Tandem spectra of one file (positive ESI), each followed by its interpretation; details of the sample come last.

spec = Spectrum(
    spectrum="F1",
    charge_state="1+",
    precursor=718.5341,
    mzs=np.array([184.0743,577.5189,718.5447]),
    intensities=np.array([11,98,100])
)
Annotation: Fragments: 577.5189 C37H69O4+, 184.0743 C5H15NO4P+. Ion formula C39H77NO8P+; adduct and structure open. Class: Glycerophospholipids. Retention time: 6.8 min.

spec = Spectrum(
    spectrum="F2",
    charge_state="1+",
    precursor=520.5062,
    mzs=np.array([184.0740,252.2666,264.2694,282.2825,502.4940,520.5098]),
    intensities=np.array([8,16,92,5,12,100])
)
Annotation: Head-group and chain ions give ceramide: Cer 18:1;O2/16:0, C34H67NO3, [M+H-H2O]+. Retention time: 6.9 min.

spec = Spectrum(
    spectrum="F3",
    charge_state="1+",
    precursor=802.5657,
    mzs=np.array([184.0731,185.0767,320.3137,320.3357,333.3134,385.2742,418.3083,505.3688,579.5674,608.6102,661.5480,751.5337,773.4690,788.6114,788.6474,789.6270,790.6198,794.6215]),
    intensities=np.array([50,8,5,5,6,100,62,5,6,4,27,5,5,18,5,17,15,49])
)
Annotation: Assigned ions: 608.6102 C43H78N+, 418.3083 C22H45NO4P+, 184.0731 C5H15NO4P+. Ion formula C47H81NO7P+; adduct and structure open. Retention time: 7.2 min.

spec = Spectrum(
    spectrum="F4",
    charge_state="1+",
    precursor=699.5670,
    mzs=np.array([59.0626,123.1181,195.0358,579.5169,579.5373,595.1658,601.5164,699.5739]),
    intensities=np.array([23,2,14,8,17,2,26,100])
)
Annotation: Ion formula C43H75N2O5+; adduct and structure open. This ion alone may not settle the call. Retention time: 7.4 min.

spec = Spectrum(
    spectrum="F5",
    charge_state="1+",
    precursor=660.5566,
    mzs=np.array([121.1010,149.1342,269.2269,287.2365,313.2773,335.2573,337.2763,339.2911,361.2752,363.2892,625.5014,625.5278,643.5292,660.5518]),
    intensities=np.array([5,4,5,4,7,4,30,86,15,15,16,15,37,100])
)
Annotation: Fragments: 643.5292 C39H72NaO5+, 361.2752 C23H37O3+, 339.2911 C21H39O3+, 337.2763 C21H37O3+. Level 4: C39H75NO5 | [M+Na]+. Retention time: 7.6 min.

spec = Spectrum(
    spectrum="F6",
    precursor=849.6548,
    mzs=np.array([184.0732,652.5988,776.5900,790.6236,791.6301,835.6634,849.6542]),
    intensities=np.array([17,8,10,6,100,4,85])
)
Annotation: No annotation. Retention time: 7.7 min.

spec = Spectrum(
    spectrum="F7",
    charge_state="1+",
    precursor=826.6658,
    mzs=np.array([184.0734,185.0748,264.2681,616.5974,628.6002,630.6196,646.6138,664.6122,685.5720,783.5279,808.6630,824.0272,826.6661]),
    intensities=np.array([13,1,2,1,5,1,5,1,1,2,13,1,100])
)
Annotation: Main product ions: 808.6630 C48H91NO6P+, 646.6138 C42H80NO3+, 184.0734 C5H15NO4P+. Lipid: PC O-40:3 (C48H92NO7P, [M+H]+). Retention time: 7.8 min.

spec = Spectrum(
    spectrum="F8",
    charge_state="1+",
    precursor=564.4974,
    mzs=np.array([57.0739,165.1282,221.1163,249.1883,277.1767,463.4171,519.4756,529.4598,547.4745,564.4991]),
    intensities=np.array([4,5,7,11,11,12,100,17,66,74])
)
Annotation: Fragments: 547.4745 C35H63O4+, 529.4598 C35H61O3+, 519.4756 C34H63O3+. Ion formula probably C35H66NO4+. Retention time: 7.9 min.

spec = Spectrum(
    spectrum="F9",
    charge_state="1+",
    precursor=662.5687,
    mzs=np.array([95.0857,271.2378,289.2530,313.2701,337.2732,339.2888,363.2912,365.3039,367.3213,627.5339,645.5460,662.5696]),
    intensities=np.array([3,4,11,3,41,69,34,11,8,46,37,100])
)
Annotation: Main product ions: 645.5460 C41H73O5+, 627.5339 C41H71O4+, 339.2888 C21H39O3+, 337.2732 C21H37O3+. DG 38:4, C41H72O5, [M+NH4]+; diacylglycerol by its class-specific fragments. Retention time: 7.9 min.

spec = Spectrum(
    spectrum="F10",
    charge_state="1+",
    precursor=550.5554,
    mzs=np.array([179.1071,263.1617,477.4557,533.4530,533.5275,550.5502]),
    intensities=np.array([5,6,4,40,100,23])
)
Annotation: Ion formula C36H72NO2+; adduct and structure open. Retention time: 8.1 min.
Candidates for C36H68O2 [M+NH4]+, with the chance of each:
  2,4-dihexadecylcyclobutane-1,3-dione, CCCCCCCCCCCCCCCCC1C(=O)C(CCCCCCCCCCCCCCCC)C1=O, p=0.07
  2,3,5,6-tetraoctyl-1,4-dioxine, CCCCCCCCC1=C(CCCCCCCC)OC(CCCCCCCC)=C(CCCCCCCC)O1, p=0.05
  2,2,4,4-tetraoctylcyclobutane-1,3-dione, CCCCCCCCC1(CCCCCCCC)C(=O)C(CCCCCCCC)(CCCCCCCC)C1=O, p=0.04
  other, p=0.84

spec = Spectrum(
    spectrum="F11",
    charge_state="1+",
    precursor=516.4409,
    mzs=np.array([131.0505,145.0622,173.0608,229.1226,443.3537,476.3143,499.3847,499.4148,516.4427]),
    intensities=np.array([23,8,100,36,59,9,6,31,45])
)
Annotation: Main product ions: 443.3537 C29H47O3+, 229.1226 C15H17O2+, 173.0608 C11H9O2+. Ion formula C33H58NO3+; adduct and structure open. Retention time: 8.2 min.

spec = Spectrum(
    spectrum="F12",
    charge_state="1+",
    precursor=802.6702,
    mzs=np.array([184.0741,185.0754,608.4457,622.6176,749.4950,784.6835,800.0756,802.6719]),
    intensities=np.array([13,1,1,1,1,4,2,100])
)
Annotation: Fragments: 622.6176 C40H80NO3+, 184.0741 C5H15NO4P+. ether phosphatidylcholine; PC O-38:1; C46H92NO7P; [M+H]+. Only the total of carbons and double bonds is known. Retention time: 8.2 min.

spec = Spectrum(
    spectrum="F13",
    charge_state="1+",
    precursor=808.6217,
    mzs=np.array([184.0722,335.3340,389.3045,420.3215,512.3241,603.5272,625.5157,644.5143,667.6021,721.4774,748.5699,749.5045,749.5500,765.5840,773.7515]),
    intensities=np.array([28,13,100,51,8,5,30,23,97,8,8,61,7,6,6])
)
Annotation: Assigned ions: 749.5500 C44H78O7P+, 748.5699 C44H79NO6P+, 667.6021 C45H79O3+, 625.5157 C34H74O7P+, 389.3045 C25H41O3+, 335.3340 C23H43O+. Ion formula C47H87NO7P+; adduct and structure open. Class: Glycerophospholipids. Retention time: 8.2 min.

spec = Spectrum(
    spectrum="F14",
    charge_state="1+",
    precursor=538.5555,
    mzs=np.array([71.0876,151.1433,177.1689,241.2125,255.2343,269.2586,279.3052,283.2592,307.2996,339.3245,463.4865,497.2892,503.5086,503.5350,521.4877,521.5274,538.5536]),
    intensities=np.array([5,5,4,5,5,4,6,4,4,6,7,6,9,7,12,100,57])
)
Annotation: Peaks explained: 521.5274 C35H69O2+, 463.4865 C32H63O+, 339.3245 C22H43O2+. Ion formula C35H72NO2+; adduct and structure open. Class: Fatty Acyls. Retention time: 8.2 min.

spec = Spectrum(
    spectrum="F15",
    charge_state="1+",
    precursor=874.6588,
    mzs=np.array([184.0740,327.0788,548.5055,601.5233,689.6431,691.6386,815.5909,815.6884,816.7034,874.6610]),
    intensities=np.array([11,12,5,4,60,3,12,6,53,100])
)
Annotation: Main product ions: 689.6431 C45H85O4+, 548.5055 C35H66NO3+, 327.0788 C18H16O4P+, 184.0740 C5H15NO4P+. C48H93NO10P+; most likely C48H92NO10P as [M+H]+. No structure assigned. Retention time: 8.2 min.

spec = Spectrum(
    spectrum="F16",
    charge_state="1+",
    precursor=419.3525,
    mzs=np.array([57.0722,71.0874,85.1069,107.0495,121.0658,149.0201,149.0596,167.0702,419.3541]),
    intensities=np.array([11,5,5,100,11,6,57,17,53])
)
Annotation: Ion formula C27H47O3+; adduct and structure open. Class: Fatty Acyls. Possibly formed in the source. Retention time: 8.2 min.

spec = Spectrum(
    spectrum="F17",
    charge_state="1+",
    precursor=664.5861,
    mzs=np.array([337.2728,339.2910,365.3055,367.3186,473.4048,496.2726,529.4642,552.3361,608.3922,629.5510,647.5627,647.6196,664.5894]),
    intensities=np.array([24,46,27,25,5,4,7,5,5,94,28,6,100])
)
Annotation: Main product ions: 647.5627 C41H75O5+, 629.5510 C41H73O4+, 339.2910 C21H39O3+. Fragments are those of a diacylglycerol. Mass fits DG 38:3, C41H74O5, as [M+NH4]+. Retention time: 8.3 min.

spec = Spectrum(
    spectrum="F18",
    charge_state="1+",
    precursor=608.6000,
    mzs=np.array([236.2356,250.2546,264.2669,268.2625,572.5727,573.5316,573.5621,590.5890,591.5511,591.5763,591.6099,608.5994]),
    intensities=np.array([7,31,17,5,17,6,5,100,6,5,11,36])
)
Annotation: Peaks explained: 591.5763 C39H75O3+, 590.5890 C39H76NO2+, 268.2625 C17H34NO+, 250.2546 C17H32N+. C39H78NO3+; most likely C39H77NO3 as [M+H]+. No structure assigned. Retention time: 8.3 min.

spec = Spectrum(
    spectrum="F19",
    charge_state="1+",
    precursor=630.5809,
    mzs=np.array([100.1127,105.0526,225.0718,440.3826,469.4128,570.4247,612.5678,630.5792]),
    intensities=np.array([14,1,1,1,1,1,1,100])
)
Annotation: Lipid Cer 39:1;O2 (C39H77NO3, [M+Na]+); chains and positions are not fixed. This ion alone may not settle the call. Retention time: 8.3 min.

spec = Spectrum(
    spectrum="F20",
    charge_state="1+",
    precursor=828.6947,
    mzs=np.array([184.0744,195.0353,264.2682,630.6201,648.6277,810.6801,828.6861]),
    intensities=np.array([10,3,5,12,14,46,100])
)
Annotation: Assigned ions: 810.6801 C48H92NO8+, 648.6277 C42H82NO3+, 630.6201 C42H80NO2+, 264.2682 C18H34N+. Level 4: C48H93NO9 | [M+H]+. Retention time: 8.3 min.

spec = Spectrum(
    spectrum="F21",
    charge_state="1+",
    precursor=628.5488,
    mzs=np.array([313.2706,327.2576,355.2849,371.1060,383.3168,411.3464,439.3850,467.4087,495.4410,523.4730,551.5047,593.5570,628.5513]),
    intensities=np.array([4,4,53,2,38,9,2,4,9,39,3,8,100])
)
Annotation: [M+NH4]+ of TG 34:0, C37H70O6 (rule-based lipid annotation). Sum composition; the individual chains are not resolved. Retention time: 8.4 min.

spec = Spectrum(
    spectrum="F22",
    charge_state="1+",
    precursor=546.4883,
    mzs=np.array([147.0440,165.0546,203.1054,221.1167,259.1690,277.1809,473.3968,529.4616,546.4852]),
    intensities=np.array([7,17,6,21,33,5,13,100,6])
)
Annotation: Ion formula C35H64NO3+; adduct and structure open. Retention time: 8.5 min.

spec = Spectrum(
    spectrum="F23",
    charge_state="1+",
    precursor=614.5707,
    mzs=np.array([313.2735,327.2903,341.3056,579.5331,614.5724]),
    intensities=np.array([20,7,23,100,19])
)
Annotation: Main product ions: 579.5331 C37H71O4+, 341.3056 C21H41O3+, 327.2903 C20H39O3+, 313.2735 C19H37O3+. DG 34:0, C37H72O5, [M+NH4]+; diacylglycerol by its class-specific fragments. Only the total of carbons and double bonds is known. Retention time: 8.5 min.

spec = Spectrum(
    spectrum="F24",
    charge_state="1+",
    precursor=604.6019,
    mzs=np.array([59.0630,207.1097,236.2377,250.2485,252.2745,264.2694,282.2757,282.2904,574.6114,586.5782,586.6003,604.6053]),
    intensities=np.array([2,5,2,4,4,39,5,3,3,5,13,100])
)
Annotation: Fragments: 264.2694 C18H34N+, 236.2377 C16H30N+. Ion formula probably C40H78NO2+. Class: Sphingolipids. Retention time: 8.6 min.

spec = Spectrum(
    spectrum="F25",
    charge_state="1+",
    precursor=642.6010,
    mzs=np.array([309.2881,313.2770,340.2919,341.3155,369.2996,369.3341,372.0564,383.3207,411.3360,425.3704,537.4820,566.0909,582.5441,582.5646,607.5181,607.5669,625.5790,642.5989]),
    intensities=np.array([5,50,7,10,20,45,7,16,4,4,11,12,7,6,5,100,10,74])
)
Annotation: Assigned ions: 625.5790 C39H77O5+, 607.5669 C39H75O4+, 582.5441 C36H72NO4+. Level 4: C39H80NO5+. Retention time: 8.6 min.

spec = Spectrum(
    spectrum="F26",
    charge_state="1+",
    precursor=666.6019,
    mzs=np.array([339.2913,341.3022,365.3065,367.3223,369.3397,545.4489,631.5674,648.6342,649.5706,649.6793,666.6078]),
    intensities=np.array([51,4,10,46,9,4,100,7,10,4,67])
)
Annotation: Assigned ions: 631.5674 C41H75O4+, 367.3223 C23H43O3+, 365.3065 C23H41O3+, 339.2913 C21H39O3+. [M+NH4]+ of DG 18:1_20:1, C41H76O5 (rule-based lipid annotation). Chain lengths come from the fragments; sn-positions and double-bond positions are open. Retention time: 8.6 min.

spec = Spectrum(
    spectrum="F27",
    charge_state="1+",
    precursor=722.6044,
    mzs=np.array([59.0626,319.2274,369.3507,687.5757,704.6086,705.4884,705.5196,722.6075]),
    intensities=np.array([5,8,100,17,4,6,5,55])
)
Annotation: Lipid CE 20:4;O2 (C47H76O4, [M+NH4]+); chains and positions are not fixed. Retention time: 8.6 min.

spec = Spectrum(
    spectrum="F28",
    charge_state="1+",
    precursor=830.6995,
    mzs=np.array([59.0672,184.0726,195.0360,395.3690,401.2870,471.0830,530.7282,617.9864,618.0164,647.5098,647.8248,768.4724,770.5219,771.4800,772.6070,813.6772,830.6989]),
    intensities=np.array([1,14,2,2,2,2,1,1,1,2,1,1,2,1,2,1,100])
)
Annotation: Assigned ions: 813.6772 C48H94O7P+, 395.3690 C29H47+, 184.0726 C5H15NO4P+. Level 3: PC O-40:1 | C48H96NO7P | [M+H]+. Only the total of carbons and double bonds is known. Retention time: 8.6 min.

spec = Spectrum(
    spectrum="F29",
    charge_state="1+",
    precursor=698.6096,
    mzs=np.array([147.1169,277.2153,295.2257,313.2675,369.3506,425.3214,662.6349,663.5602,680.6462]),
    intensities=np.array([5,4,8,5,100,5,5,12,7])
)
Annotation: Main product ions: 369.3506 C27H45+, 295.2257 C18H31O3+. C45H80NO4+; most likely C45H76O4 as [M+NH4]+. No structure assigned. Class: Steroids and steroid derivatives. Retention time: 8.6 min.

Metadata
Source: Mus musculus
Material: Plasma
Method: positive ion mode
Health: diabetic
Genotype: db/db diabetic
Study: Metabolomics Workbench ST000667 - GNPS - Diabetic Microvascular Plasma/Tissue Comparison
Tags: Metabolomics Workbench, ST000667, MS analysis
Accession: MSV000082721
